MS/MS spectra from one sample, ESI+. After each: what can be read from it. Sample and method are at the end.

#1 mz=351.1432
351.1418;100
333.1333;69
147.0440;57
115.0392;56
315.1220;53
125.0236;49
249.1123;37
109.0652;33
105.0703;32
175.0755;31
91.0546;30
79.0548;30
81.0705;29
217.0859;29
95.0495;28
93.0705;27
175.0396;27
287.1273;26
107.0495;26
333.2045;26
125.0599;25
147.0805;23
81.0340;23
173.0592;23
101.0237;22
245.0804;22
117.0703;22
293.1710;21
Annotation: Ion C18H23O7+, likely [M+H]+ of C18H22O7; structure open. It comes off at 3.6 min.
Annotated peaks: 351.1418 C18H23O7+ (precursor) | 333.1333 C18H21O6+ loss of H2O | 315.1220 C18H19O5+ loss of 2 H2O | 287.1273 C17H19O4+ loss of CH2O2 + H2O | 249.1123 C14H17O4+ loss of C4H6O3 | 245.0804 C14H13O4+ loss of C4H10O3 | 217.0859 C13H13O3+ loss of C5H10O4 | 175.0755 C11H11O2+ loss of C7H12O5 | 175.0396 C10H7O3+ loss of C8H16O4 | 173.0592 C11H9O2+ loss of C7H14O5 | 147.0805 C10H11O+ | 147.0440 C9H7O2+ | 125.0599 C7H9O2+ | 125.0236 C6H5O3+ | 117.0703 C9H9+ | 115.0392 C5H7O3+ | 109.0652 C7H9O+ | 107.0495 C7H7O+ | 105.0703 C8H9+ | 101.0237 C4H5O3+ | 95.0495 C6H7O+ | 93.0705 C7H9+ | 91.0546 C7H7+ | 81.0705 C6H9+ | 81.0340 C5H5O+ | 79.0548 C6H7+

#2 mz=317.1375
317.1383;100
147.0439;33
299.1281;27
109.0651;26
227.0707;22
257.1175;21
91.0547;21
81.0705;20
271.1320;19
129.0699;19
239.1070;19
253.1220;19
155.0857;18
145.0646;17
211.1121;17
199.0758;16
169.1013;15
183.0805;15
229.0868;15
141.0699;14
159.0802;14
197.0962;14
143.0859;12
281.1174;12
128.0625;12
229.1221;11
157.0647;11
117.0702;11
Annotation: Ion formula C18H21O5+; adduct and structure open. It comes off at 3.6 min.
Annotated peaks: 317.1383 C18H21O5+ (precursor) | 299.1281 C18H19O4+ loss of H2O | 281.1174 C18H17O3+ loss of 2 H2O | 257.1175 C16H17O3+ loss of C2H4O2 | 253.1220 C17H17O2+ loss of CH2O2 + H2O | 239.1070 C16H15O2+ loss of C2H6O3 | 229.1221 C15H17O2+ loss of C3H4O3 | 229.0868 C14H13O3+ loss of C4H8O2 | 227.0707 C14H11O3+ loss of C4H10O2 | 211.1121 C15H15O+ loss of C3H6O4 | 199.0758 C13H11O2+ loss of C5H10O3 | 197.0962 C14H13O+ loss of C4H8O4 | 183.0805 C13H11O+ loss of C5H10O4 | 169.1013 C13H13+ loss of C5H8O5 | 159.0802 C11H11O+ loss of C7H10O4 | 157.0647 C11H9O+ loss of C7H12O4 | 155.0857 C12H11+ loss of C6H10O5 | 147.0439 C9H7O2+ loss of C9H14O3 | 145.0646 C10H9O+ loss of C8H12O4 | 143.0859 C11H11+ loss of C7H10O5 | 141.0699 C11H9+ loss of C7H12O5 | 129.0699 C10H9+ loss of C8H12O5 | 128.0625 C10H8+• | 117.0702 C9H9+ | 109.0651 C7H9O+ | 91.0547 C7H7+ | 81.0705 C6H9+

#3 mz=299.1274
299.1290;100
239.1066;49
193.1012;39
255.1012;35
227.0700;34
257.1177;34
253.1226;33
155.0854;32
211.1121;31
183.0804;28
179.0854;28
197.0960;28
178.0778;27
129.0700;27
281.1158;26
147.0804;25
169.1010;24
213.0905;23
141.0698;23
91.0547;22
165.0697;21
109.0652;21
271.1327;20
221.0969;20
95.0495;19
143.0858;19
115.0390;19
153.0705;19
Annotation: Ion formula C18H19O4+; adduct and structure open. It comes off at 3.6 min.
Annotated peaks: 299.1290 C18H19O4+ (precursor) | 271.1327 C17H19O3+ loss of CO | 257.1177 C16H17O3+ loss of C2H2O | 255.1012 C16H15O3+ loss of C2H4O | 253.1226 C17H17O2+ loss of CH2O2 | 239.1066 C16H15O2+ loss of C2H4O2 | 227.0700 C14H11O3+ loss of C4H8O | 221.0969 C16H13O+ loss of C2H6O3 | 213.0905 C14H13O2+ loss of C4H6O2 | 211.1121 C15H15O+ loss of C3H4O3 | 197.0960 C14H13O+ loss of C4H6O3 | 193.1012 C15H13+ loss of C3H6O4 | 183.0804 C13H11O+ loss of C5H8O3 | 179.0854 C14H11+ loss of C4H8O4 | 178.0778 C14H10+• | 169.1010 C13H13+ loss of C5H6O4 | 165.0697 C13H9+ loss of C5H10O4 | 155.0854 C12H11+ loss of C6H8O4 | 153.0705 C12H9+ loss of C6H10O4 | 147.0804 C10H11O+ loss of C8H8O3 | 143.0858 C11H11+ loss of C7H8O4 | 141.0698 C11H9+ loss of C7H10O4 | 129.0700 C10H9+ loss of C8H10O4 | 115.0390 C5H7O3+ loss of C13H12O | 109.0652 C7H9O+ loss of C11H10O3 | 95.0495 C6H7O+ | 91.0547 C7H7+

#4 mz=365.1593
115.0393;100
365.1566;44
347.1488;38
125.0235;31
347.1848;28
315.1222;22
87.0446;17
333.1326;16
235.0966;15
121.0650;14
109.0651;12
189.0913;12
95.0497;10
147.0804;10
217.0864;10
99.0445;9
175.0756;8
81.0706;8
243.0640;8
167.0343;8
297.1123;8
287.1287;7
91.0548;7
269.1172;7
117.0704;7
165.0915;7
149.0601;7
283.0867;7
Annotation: Ion C19H25O7+, likely [M+H]+ of C19H24O7; structure open. It comes off at 3.7 min.
Annotated peaks: 365.1566 C19H25O7+ (precursor) | 347.1488 C19H23O6+ loss of H2O | 333.1326 C18H21O6+ loss of CH4O | 315.1222 C18H19O5+ loss of CH6O2 | 297.1123 C18H17O4+ loss of CH8O3 | 287.1287 C17H19O4+ loss of C2H6O3 | 269.1172 C17H17O3+ loss of C2H8O4 | 235.0966 C13H15O4+ loss of C6H10O3 | 217.0864 C13H13O3+ loss of C6H12O4 | 189.0913 C12H13O2+ loss of C7H12O5 | 175.0756 C11H11O2+ loss of C8H14O5 | 167.0343 C8H7O4+ loss of C11H18O3 | 165.0915 C10H13O2+ | 149.0601 C9H9O2+ | 147.0804 C10H11O+ | 125.0235 C6H5O3+ | 121.0650 C8H9O+ | 117.0704 C9H9+ | 115.0393 C5H7O3+ | 109.0651 C7H9O+ | 99.0445 C5H7O2+ | 95.0497 C6H7O+ | 91.0548 C7H7+ | 87.0446 C4H7O2+ | 81.0706 C6H9+

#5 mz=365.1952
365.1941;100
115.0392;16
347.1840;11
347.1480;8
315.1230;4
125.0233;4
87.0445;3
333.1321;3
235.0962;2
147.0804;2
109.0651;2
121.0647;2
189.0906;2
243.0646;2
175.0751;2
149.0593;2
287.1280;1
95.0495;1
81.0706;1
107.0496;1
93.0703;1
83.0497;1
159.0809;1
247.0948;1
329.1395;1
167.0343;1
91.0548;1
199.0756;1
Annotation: Ion C18H30NaO6+, likely [M+Na]+ of C18H30O6; structure open. It comes off at 3.7 min.
Annotated peaks: 365.1941 C18H30NaO6+ (precursor) | 347.1840 C18H28NaO5+ loss of H2O | 247.0948 C12H16NaO4+ loss of C6H14O2 | 199.0756 C13H11O2+ loss of C5H19NaO4 | 189.0906 C12H13O2+ loss of C6H17NaO4 | 175.0751 C11H11O2+ loss of C7H19NaO4 | 167.0343 C8H7O4+ loss of C10H23NaO2 | 159.0809 C11H11O+ | 149.0593 C9H9O2+ | 147.0804 C10H11O+ | 125.0233 C6H5O3+ | 121.0647 C8H9O+ | 115.0392 C5H7O3+ | 109.0651 C7H9O+ | 107.0496 C7H7O+ | 95.0495 C6H7O+ | 93.0703 C7H9+ | 91.0548 C7H7+ | 87.0445 C4H7O2+ | 83.0497 C5H7O+ | 81.0706 C6H9+

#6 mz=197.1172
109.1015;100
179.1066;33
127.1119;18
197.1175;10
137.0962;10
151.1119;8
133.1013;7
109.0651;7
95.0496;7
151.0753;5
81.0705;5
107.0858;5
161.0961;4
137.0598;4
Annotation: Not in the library, but it fragments like 2-Methyl-3-methoxy-4-phenylbutyric acid (COC(Cc1ccccc1)C(C)C(=O)O) offset by -12.0000 = -C. Likely C11H16O3, observed as [M+H]+. The link is tentative. It comes off at 3.7 min.
Annotated peaks: 197.1175 C11H17O3+ (precursor) | 179.1066 C11H15O2+ loss of H2O | 161.0961 C11H13O+ loss of 2 H2O | 151.1119 C10H15O+ loss of CH2O2 | 151.0753 C9H11O2+ loss of C2H6O | 137.0962 C9H13O+ loss of C2H4O2 | 137.0598 C8H9O2+ loss of C3H8O | 133.1013 C10H13+ loss of CH2O2 + H2O | 109.1015 C8H13+ loss of C3H4O3 | 107.0858 C8H11+ loss of C3H6O3 | 95.0496 C6H7O+ loss of C5H10O2 | 81.0705 C6H9+ loss of C5H8O3

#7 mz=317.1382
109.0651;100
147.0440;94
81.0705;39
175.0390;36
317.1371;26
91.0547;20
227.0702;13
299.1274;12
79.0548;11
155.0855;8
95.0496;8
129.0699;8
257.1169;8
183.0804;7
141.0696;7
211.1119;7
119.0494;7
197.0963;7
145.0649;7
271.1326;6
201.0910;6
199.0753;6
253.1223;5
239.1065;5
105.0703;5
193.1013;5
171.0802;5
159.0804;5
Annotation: Ion formula C18H21O5+; adduct and structure open. It comes off at 3.7 min.
Annotated peaks: 317.1371 C18H21O5+ (precursor) | 299.1274 C18H19O4+ loss of H2O | 271.1326 C17H19O3+ loss of CH2O2 | 257.1169 C16H17O3+ loss of C2H4O2 | 253.1223 C17H17O2+ loss of CH2O2 + H2O | 239.1065 C16H15O2+ loss of C2H6O3 | 227.0702 C14H11O3+ loss of C4H10O2 | 211.1119 C15H15O+ loss of C3H6O4 | 201.0910 C13H13O2+ loss of C5H8O3 | 199.0753 C13H11O2+ loss of C5H10O3 | 197.0963 C14H13O+ loss of C4H8O4 | 193.1013 C15H13+ loss of C3H8O5 | 183.0804 C13H11O+ loss of C5H10O4 | 175.0390 C10H7O3+ loss of C8H14O2 | 171.0802 C12H11O+ loss of C6H10O4 | 159.0804 C11H11O+ loss of C7H10O4 | 155.0855 C12H11+ loss of C6H10O5 | 147.0440 C9H7O2+ loss of C9H14O3 | 145.0649 C10H9O+ loss of C8H12O4 | 141.0696 C11H9+ loss of C7H12O5 | 129.0699 C10H9+ loss of C8H12O5 | 119.0494 C8H7O+ loss of C10H14O4 | 109.0651 C7H9O+ | 105.0703 C8H9+ | 95.0496 C6H7O+ | 91.0547 C7H7+ | 81.0705 C6H9+ | 79.0548 C6H7+

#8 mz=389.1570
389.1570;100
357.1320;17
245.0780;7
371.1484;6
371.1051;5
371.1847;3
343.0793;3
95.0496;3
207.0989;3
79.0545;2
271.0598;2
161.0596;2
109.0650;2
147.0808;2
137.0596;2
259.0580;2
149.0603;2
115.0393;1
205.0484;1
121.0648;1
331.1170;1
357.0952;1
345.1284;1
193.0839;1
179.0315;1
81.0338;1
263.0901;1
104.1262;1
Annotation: Ion C19H26NaO7+, likely [M+Na]+ of C19H26O7; structure open. It comes off at 3.7 min.
Annotated peaks: 389.1570 C19H26NaO7+ (precursor) | 371.1484 C19H24NaO6+ loss of H2O | 357.1320 C18H22NaO6+ loss of CH4O | 263.0901 C12H16NaO5+ loss of C7H10O2 | 259.0580 C12H12NaO5+ loss of C7H14O2 | 245.0780 C12H14NaO4+ loss of C7H12O3 | 207.0989 C10H16NaO3+ loss of C9H10O4 | 205.0484 C9H10NaO4+ loss of C10H16O3 | 193.0839 C9H14NaO3+ loss of C10H12O4 | 179.0315 C7H8NaO4+ | 161.0596 C10H9O2+ | 149.0603 C9H9O2+ | 147.0808 C10H11O+ | 137.0596 C8H9O2+ | 121.0648 C8H9O+ | 115.0393 C5H7O3+ | 109.0650 C7H9O+ | 95.0496 C6H7O+ | 81.0338 C5H5O+ | 79.0545 C6H7+

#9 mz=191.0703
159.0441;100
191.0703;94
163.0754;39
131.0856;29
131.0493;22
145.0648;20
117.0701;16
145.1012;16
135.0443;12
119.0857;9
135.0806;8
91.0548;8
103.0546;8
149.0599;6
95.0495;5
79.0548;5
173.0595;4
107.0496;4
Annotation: Ion formula C11H11O3+; adduct and structure open. It comes off at 3.8 min.
Annotated peaks: 191.0703 C11H11O3+ (precursor) | 173.0595 C11H9O2+ loss of H2O | 163.0754 C10H11O2+ loss of CO | 159.0441 C10H7O2+ loss of CH4O | 149.0599 C9H9O2+ loss of C2H2O | 145.0648 C10H9O+ loss of CH2O2 | 135.0806 C9H11O+ loss of C2O2 | 135.0443 C8H7O2+ loss of C3H4O | 131.0493 C9H7O+ loss of C2H4O2 | 119.0857 C9H11+ loss of C2O3 | 117.0701 C9H9+ loss of C2H2O3 | 107.0496 C7H7O+ loss of C4H4O2 | 103.0546 C8H7+ loss of C3H4O3 | 95.0495 C6H7O+ loss of C5H4O2 | 91.0548 C7H7+ loss of C4H4O3 | 79.0548 C6H7+ loss of C5H4O3

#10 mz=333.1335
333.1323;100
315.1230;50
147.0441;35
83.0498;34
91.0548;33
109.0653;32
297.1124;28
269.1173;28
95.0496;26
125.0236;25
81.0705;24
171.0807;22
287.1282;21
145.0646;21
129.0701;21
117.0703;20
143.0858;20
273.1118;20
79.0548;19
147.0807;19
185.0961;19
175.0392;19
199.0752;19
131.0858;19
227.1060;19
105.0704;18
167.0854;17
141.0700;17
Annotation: Ion formula C18H21O6+; adduct and structure open. It comes off at 3.8 min.
Annotated peaks: 333.1323 C18H21O6+ (precursor) | 315.1230 C18H19O5+ loss of H2O | 297.1124 C18H17O4+ loss of 2 H2O | 287.1282 C17H19O4+ loss of CH2O2 | 273.1118 C16H17O4+ loss of C2H4O2 | 269.1173 C17H17O3+ loss of CH2O2 + H2O | 199.0752 C13H11O2+ loss of C5H10O4 | 185.0961 C13H13O+ loss of C5H8O5 | 175.0392 C10H7O3+ loss of C8H14O3 | 171.0807 C12H11O+ loss of C6H10O5 | 167.0854 C13H11+ loss of C5H10O6 | 147.0807 C10H11O+ loss of C8H10O5 | 147.0441 C9H7O2+ loss of C9H14O4 | 145.0646 C10H9O+ loss of C8H12O5 | 143.0858 C11H11+ loss of C7H10O6 | 141.0700 C11H9+ loss of C7H12O6 | 131.0858 C10H11+ | 129.0701 C10H9+ | 125.0236 C6H5O3+ | 117.0703 C9H9+ | 109.0653 C7H9O+ | 105.0704 C8H9+ | 95.0496 C6H7O+ | 91.0548 C7H7+ | 83.0498 C5H7O+ | 81.0705 C6H9+ | 79.0548 C6H7+

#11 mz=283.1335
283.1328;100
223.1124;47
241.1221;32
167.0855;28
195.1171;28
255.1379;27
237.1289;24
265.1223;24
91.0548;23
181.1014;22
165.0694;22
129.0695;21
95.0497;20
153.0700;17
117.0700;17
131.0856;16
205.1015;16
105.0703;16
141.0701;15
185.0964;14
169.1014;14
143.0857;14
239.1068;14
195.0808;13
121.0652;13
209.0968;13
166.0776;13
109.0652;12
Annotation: Ion formula C18H19O3+; adduct and structure open. It comes off at 3.8 min.
Annotated peaks: 283.1328 C18H19O3+ (precursor) | 265.1223 C18H17O2+ loss of H2O | 255.1379 C17H19O2+ loss of CO | 241.1221 C16H17O2+ loss of C2H2O | 239.1068 C16H15O2+ loss of C2H4O | 237.1289 C17H17O+ loss of CH2O2 | 223.1124 C16H15O+ loss of C2H4O2 | 209.0968 C15H13O+ loss of C3H6O2 | 205.1015 C16H13+ loss of C2H6O3 | 195.1171 C15H15+ loss of C3H4O3 | 195.0808 C14H11O+ loss of C4H8O2 | 185.0964 C13H13O+ loss of C5H6O2 | 181.1014 C14H13+ loss of C4H6O3 | 169.1014 C13H13+ loss of C5H6O3 | 167.0855 C13H11+ loss of C5H8O3 | 166.0776 C13H10+• | 165.0694 C13H9+ loss of C5H10O3 | 153.0700 C12H9+ loss of C6H10O3 | 143.0857 C11H11+ loss of C7H8O3 | 141.0701 C11H9+ loss of C7H10O3 | 131.0856 C10H11+ loss of C8H8O3 | 129.0695 C10H9+ loss of C8H10O3 | 121.0652 C8H9O+ loss of C10H10O2 | 117.0700 C9H9+ loss of C9H10O3 | 109.0652 C7H9O+ loss of C11H10O2 | 105.0703 C8H9+ loss of C10H10O3 | 95.0497 C6H7O+ loss of C12H12O2 | 91.0548 C7H7+ loss of C11H12O3

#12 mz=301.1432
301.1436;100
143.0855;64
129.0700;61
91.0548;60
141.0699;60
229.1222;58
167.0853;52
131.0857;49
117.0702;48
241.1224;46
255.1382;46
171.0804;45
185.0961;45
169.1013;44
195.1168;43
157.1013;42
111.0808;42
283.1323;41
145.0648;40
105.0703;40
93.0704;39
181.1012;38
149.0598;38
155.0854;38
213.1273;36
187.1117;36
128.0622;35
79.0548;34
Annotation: Ion formula C18H21O4+; adduct and structure open. It comes off at 3.8 min.
Annotated peaks: 301.1436 C18H21O4+ (precursor) | 283.1323 C18H19O3+ loss of H2O | 255.1382 C17H19O2+ loss of CH2O2 | 241.1224 C16H17O2+ loss of C2H4O2 | 229.1222 C15H17O2+ loss of C3H4O2 | 213.1273 C15H17O+ loss of C3H4O3 | 195.1168 C15H15+ loss of C3H6O4 | 187.1117 C13H15O+ loss of C5H6O3 | 185.0961 C13H13O+ loss of C5H8O3 | 181.1012 C14H13+ loss of C4H8O4 | 171.0804 C12H11O+ loss of C6H10O3 | 169.1013 C13H13+ loss of C5H8O4 | 167.0853 C13H11+ loss of C5H10O4 | 157.1013 C12H13+ loss of C6H8O4 | 155.0854 C12H11+ loss of C6H10O4 | 149.0598 C9H9O2+ loss of C9H12O2 | 145.0648 C10H9O+ loss of C8H12O3 | 143.0855 C11H11+ loss of C7H10O4 | 141.0699 C11H9+ loss of C7H12O4 | 131.0857 C10H11+ loss of C8H10O4 | 129.0700 C10H9+ loss of C8H12O4 | 128.0622 C10H8+• | 117.0702 C9H9+ loss of C9H12O4 | 111.0808 C7H11O+ loss of C11H10O3 | 105.0703 C8H9+ loss of C10H12O4 | 93.0704 C7H9+ | 91.0548 C7H7+ | 79.0548 C6H7+

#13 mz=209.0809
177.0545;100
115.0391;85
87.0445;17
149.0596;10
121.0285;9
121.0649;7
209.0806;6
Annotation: Ion formula C11H13O4+; adduct and structure open. It comes off at 3.8 min.
Annotated peaks: 209.0806 C11H13O4+ (precursor) | 177.0545 C10H9O3+ loss of CH4O | 149.0596 C9H9O2+ loss of C2H4O2 | 121.0649 C8H9O+ loss of C3H4O3 | 121.0285 C7H5O2+ loss of C4H8O2 | 115.0391 C5H7O3+ loss of C6H6O | 87.0445 C4H7O2+ loss of C7H6O2

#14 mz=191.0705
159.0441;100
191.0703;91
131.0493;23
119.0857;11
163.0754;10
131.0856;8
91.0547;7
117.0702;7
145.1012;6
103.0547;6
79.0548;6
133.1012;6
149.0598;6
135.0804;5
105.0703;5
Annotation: Ion formula C11H11O3+; adduct and structure open. It comes off at 3.9 min.
Annotated peaks: 191.0703 C11H11O3+ (precursor) | 163.0754 C10H11O2+ loss of CO | 159.0441 C10H7O2+ loss of CH4O | 149.0598 C9H9O2+ loss of C2H2O | 135.0804 C9H11O+ loss of C2O2 | 131.0493 C9H7O+ loss of C2H4O2 | 119.0857 C9H11+ loss of C2O3 | 117.0702 C9H9+ loss of C2H2O3 | 105.0703 C8H9+ loss of C3H2O3 | 103.0547 C8H7+ loss of C3H4O3 | 91.0547 C7H7+ loss of C4H4O3 | 79.0548 C6H7+ loss of C5H4O3

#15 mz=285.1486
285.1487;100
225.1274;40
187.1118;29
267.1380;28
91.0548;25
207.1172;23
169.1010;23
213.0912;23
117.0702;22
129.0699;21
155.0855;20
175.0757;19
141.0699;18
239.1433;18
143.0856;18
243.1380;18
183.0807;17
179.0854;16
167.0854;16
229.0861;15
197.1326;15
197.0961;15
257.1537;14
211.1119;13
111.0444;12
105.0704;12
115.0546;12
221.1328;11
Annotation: Ion formula C18H21O3+; adduct and structure open. It comes off at 3.9 min.
Annotated peaks: 285.1487 C18H21O3+ (precursor) | 267.1380 C18H19O2+ loss of H2O | 257.1537 C17H21O2+ loss of CO | 243.1380 C16H19O2+ loss of C2H2O | 239.1433 C17H19O+ loss of CH2O2 | 229.0861 C14H13O3+ loss of C4H8 | 225.1274 C16H17O+ loss of C2H4O2 | 221.1328 C17H17+ loss of CH2O2 + H2O | 213.0912 C14H13O2+ loss of C4H8O | 211.1119 C15H15O+ loss of C3H6O2 | 207.1172 C16H15+ loss of C2H6O3 | 197.1326 C15H17+ loss of C3H4O3 | 197.0961 C14H13O+ loss of C4H8O2 | 187.1118 C13H15O+ loss of C5H6O2 | 183.0807 C13H11O+ loss of C5H10O2 | 179.0854 C14H11+ loss of C4H10O3 | 175.0757 C11H11O2+ loss of C7H10O | 169.1010 C13H13+ loss of C5H8O3 | 167.0854 C13H11+ loss of C5H10O3 | 155.0855 C12H11+ loss of C6H10O3 | 143.0856 C11H11+ loss of C7H10O3 | 141.0699 C11H9+ loss of C7H12O3 | 129.0699 C10H9+ loss of C8H12O3 | 117.0702 C9H9+ loss of C9H12O3 | 115.0546 C9H7+ loss of C9H14O3 | 111.0444 C6H7O2+ loss of C12H14O | 105.0704 C8H9+ loss of C10H12O3 | 91.0548 C7H7+ loss of C11H14O3

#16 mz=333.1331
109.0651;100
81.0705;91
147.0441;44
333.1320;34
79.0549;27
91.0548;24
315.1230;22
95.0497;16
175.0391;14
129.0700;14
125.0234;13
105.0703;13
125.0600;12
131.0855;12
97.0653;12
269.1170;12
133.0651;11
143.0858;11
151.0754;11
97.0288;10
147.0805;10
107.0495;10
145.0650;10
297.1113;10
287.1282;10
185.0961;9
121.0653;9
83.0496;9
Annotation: Ion formula C18H21O6+; adduct and structure open. It comes off at 3.9 min.
Annotated peaks: 333.1320 C18H21O6+ (precursor) | 315.1230 C18H19O5+ loss of H2O | 287.1282 C17H19O4+ loss of CH2O2 | 269.1170 C17H17O3+ loss of CH2O2 + H2O | 185.0961 C13H13O+ loss of C5H8O5 | 175.0391 C10H7O3+ loss of C8H14O3 | 151.0754 C9H11O2+ loss of C9H10O4 | 147.0805 C10H11O+ loss of C8H10O5 | 147.0441 C9H7O2+ loss of C9H14O4 | 145.0650 C10H9O+ loss of C8H12O5 | 143.0858 C11H11+ loss of C7H10O6 | 133.0651 C9H9O+ | 131.0855 C10H11+ | 129.0700 C10H9+ | 125.0600 C7H9O2+ | 125.0234 C6H5O3+ | 121.0653 C8H9O+ | 109.0651 C7H9O+ | 107.0495 C7H7O+ | 105.0703 C8H9+ | 97.0653 C6H9O+ | 97.0288 C5H5O2+ | 95.0497 C6H7O+ | 91.0548 C7H7+ | 83.0496 C5H7O+ | 81.0705 C6H9+ | 79.0549 C6H7+

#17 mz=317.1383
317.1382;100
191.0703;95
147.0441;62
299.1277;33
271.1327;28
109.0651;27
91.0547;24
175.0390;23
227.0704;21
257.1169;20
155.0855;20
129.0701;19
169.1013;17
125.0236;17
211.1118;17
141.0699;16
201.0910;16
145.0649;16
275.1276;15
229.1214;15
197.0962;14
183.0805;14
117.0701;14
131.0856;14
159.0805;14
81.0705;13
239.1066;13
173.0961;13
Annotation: Ion formula C18H21O5+; adduct and structure open. It comes off at 3.9 min.
Annotated peaks: 317.1382 C18H21O5+ (precursor) | 299.1277 C18H19O4+ loss of H2O | 275.1276 C16H19O4+ loss of C2H2O | 271.1327 C17H19O3+ loss of CH2O2 | 257.1169 C16H17O3+ loss of C2H4O2 | 239.1066 C16H15O2+ loss of C2H6O3 | 227.0704 C14H11O3+ loss of C4H10O2 | 211.1118 C15H15O+ loss of C3H6O4 | 201.0910 C13H13O2+ loss of C5H8O3 | 197.0962 C14H13O+ loss of C4H8O4 | 191.0703 C11H11O3+ loss of C7H10O2 | 183.0805 C13H11O+ loss of C5H10O4 | 175.0390 C10H7O3+ loss of C8H14O2 | 173.0961 C12H13O+ loss of C6H8O4 | 169.1013 C13H13+ loss of C5H8O5 | 159.0805 C11H11O+ loss of C7H10O4 | 155.0855 C12H11+ loss of C6H10O5 | 147.0441 C9H7O2+ loss of C9H14O3 | 145.0649 C10H9O+ loss of C8H12O4 | 141.0699 C11H9+ loss of C7H12O5 | 131.0856 C10H11+ loss of C8H10O5 | 129.0701 C10H9+ loss of C8H12O5 | 125.0236 C6H5O3+ loss of C12H16O2 | 117.0701 C9H9+ | 109.0651 C7H9O+ | 91.0547 C7H7+ | 81.0705 C6H9+

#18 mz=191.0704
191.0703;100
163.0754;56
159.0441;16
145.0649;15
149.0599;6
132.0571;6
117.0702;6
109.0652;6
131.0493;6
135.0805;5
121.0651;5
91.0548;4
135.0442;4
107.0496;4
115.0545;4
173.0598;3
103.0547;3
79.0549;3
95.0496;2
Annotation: Ion formula C11H11O3+; adduct and structure open. It comes off at 4.0 min.
Annotated peaks: 191.0703 C11H11O3+ (precursor) | 173.0598 C11H9O2+ loss of H2O | 163.0754 C10H11O2+ loss of CO | 159.0441 C10H7O2+ loss of CH4O | 149.0599 C9H9O2+ loss of C2H2O | 145.0649 C10H9O+ loss of CH2O2 | 135.0805 C9H11O+ loss of C2O2 | 135.0442 C8H7O2+ loss of C3H4O | 132.0571 C9H8O+• | 131.0493 C9H7O+ loss of C2H4O2 | 121.0651 C8H9O+ loss of C3H2O2 | 117.0702 C9H9+ loss of C2H2O3 | 115.0545 C9H7+ loss of C2H4O3 | 109.0652 C7H9O+ loss of C4H2O2 | 107.0496 C7H7O+ loss of C4H4O2 | 103.0547 C8H7+ loss of C3H4O3 | 95.0496 C6H7O+ loss of C5H4O2 | 91.0548 C7H7+ loss of C4H4O3 | 79.0549 C6H7+ loss of C5H4O3

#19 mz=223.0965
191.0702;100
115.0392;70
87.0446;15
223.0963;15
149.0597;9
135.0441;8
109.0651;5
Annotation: Ion C12H15O4+, likely [M+H]+ of C12H14O4; structure open. It comes off at 4.0 min.
Annotated peaks: 223.0963 C12H15O4+ (precursor) | 191.0702 C11H11O3+ loss of CH4O | 149.0597 C9H9O2+ loss of C3H6O2 | 135.0441 C8H7O2+ loss of C4H8O2 | 115.0392 C5H7O3+ loss of C7H8O | 109.0651 C7H9O+ loss of C5H6O3 | 87.0446 C4H7O2+ loss of C8H8O2

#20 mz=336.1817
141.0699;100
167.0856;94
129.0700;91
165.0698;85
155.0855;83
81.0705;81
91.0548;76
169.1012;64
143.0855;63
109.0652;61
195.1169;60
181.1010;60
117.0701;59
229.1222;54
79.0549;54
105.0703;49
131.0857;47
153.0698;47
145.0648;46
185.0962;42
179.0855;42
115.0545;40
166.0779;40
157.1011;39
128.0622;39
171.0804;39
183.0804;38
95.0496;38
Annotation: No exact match. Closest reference: Perymeniolide, C=C1C(=O)OC2C=C(COC(C)=O)CCC=C(CO)CCC12 ([M+NH4]+ 324.1805), shifted by +12.0000 (+C). So [M+NH4]+ of C18H22O5. The formula is firmer than the structure. It comes off at 4.0 min.
Annotated peaks: 195.1169 C15H15+ loss of C3H11NO5 | 181.1010 C14H13+ loss of C4H13NO5 | 179.0855 C14H11+ loss of C4H15NO5 | 171.0804 C12H11O+ loss of C6H15NO4 | 169.1012 C13H13+ loss of C5H13NO5 | 167.0856 C13H11+ loss of C5H15NO5 | 166.0779 C13H10+• | 165.0698 C13H9+ loss of C5H17NO5 | 157.1011 C12H13+ loss of C6H13NO5 | 155.0855 C12H11+ loss of C6H15NO5 | 153.0698 C12H9+ loss of C6H17NO5 | 145.0648 C10H9O+ loss of C8H17NO4 | 143.0855 C11H11+ loss of C7H15NO5 | 141.0699 C11H9+ loss of C7H17NO5 | 131.0857 C10H11+ | 129.0700 C10H9+ | 128.0622 C10H8+• | 117.0701 C9H9+ | 115.0545 C9H7+ | 105.0703 C8H9+ | 95.0496 C6H7O+ | 91.0548 C7H7+ | 81.0705 C6H9+ | 79.0549 C6H7+

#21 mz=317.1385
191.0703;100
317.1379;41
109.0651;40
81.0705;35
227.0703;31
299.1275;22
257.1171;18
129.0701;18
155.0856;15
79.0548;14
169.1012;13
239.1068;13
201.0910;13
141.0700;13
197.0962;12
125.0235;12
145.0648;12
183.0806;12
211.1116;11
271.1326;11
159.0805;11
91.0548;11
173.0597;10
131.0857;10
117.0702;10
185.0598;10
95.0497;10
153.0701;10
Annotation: Ion formula C18H21O5+; adduct and structure open. It comes off at 4.0 min.
Annotated peaks: 317.1379 C18H21O5+ (precursor) | 299.1275 C18H19O4+ loss of H2O | 271.1326 C17H19O3+ loss of CH2O2 | 257.1171 C16H17O3+ loss of C2H4O2 | 239.1068 C16H15O2+ loss of C2H6O3 | 227.0703 C14H11O3+ loss of C4H10O2 | 211.1116 C15H15O+ loss of C3H6O4 | 201.0910 C13H13O2+ loss of C5H8O3 | 197.0962 C14H13O+ loss of C4H8O4 | 191.0703 C11H11O3+ loss of C7H10O2 | 185.0598 C12H9O2+ loss of C6H12O3 | 183.0806 C13H11O+ loss of C5H10O4 | 173.0597 C11H9O2+ loss of C7H12O3 | 169.1012 C13H13+ loss of C5H8O5 | 159.0805 C11H11O+ loss of C7H10O4 | 155.0856 C12H11+ loss of C6H10O5 | 153.0701 C12H9+ loss of C6H12O5 | 145.0648 C10H9O+ loss of C8H12O4 | 141.0700 C11H9+ loss of C7H12O5 | 131.0857 C10H11+ loss of C8H10O5 | 129.0701 C10H9+ loss of C8H12O5 | 125.0235 C6H5O3+ loss of C12H16O2 | 117.0702 C9H9+ | 109.0651 C7H9O+ | 95.0497 C6H7O+ | 91.0548 C7H7+ | 81.0705 C6H9+ | 79.0548 C6H7+

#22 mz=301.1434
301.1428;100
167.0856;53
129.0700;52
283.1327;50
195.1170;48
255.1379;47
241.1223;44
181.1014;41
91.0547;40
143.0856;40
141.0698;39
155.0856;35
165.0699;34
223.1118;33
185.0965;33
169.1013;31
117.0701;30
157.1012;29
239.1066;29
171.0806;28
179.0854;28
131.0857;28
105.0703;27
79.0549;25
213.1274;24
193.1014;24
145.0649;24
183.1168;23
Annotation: Ion formula C18H21O4+; adduct and structure open. It comes off at 4.0 min.
Annotated peaks: 301.1428 C18H21O4+ (precursor) | 283.1327 C18H19O3+ loss of H2O | 255.1379 C17H19O2+ loss of CH2O2 | 241.1223 C16H17O2+ loss of C2H4O2 | 239.1066 C16H15O2+ loss of C2H6O2 | 223.1118 C16H15O+ loss of C2H6O3 | 213.1274 C15H17O+ loss of C3H4O3 | 195.1170 C15H15+ loss of C3H6O4 | 193.1014 C15H13+ loss of C3H8O4 | 185.0965 C13H13O+ loss of C5H8O3 | 183.1168 C14H15+ loss of C4H6O4 | 181.1014 C14H13+ loss of C4H8O4 | 179.0854 C14H11+ loss of C4H10O4 | 171.0806 C12H11O+ loss of C6H10O3 | 169.1013 C13H13+ loss of C5H8O4 | 167.0856 C13H11+ loss of C5H10O4 | 165.0699 C13H9+ loss of C5H12O4 | 157.1012 C12H13+ loss of C6H8O4 | 155.0856 C12H11+ loss of C6H10O4 | 145.0649 C10H9O+ loss of C8H12O3 | 143.0856 C11H11+ loss of C7H10O4 | 141.0698 C11H9+ loss of C7H12O4 | 131.0857 C10H11+ loss of C8H10O4 | 129.0700 C10H9+ loss of C8H12O4 | 117.0701 C9H9+ loss of C9H12O4 | 105.0703 C8H9+ loss of C10H12O4 | 91.0547 C7H7+ | 79.0549 C6H7+

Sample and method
Sample origin: Stachytarpheta cayennensis
Acquired on: Q Exactive
Run details: material: plant; extract: methanol-water (4:1); latitude and longitude as deposited: 21.64 N, 158.07 W; method: C18 reverse phase, positive mode, Q Exactive
Study: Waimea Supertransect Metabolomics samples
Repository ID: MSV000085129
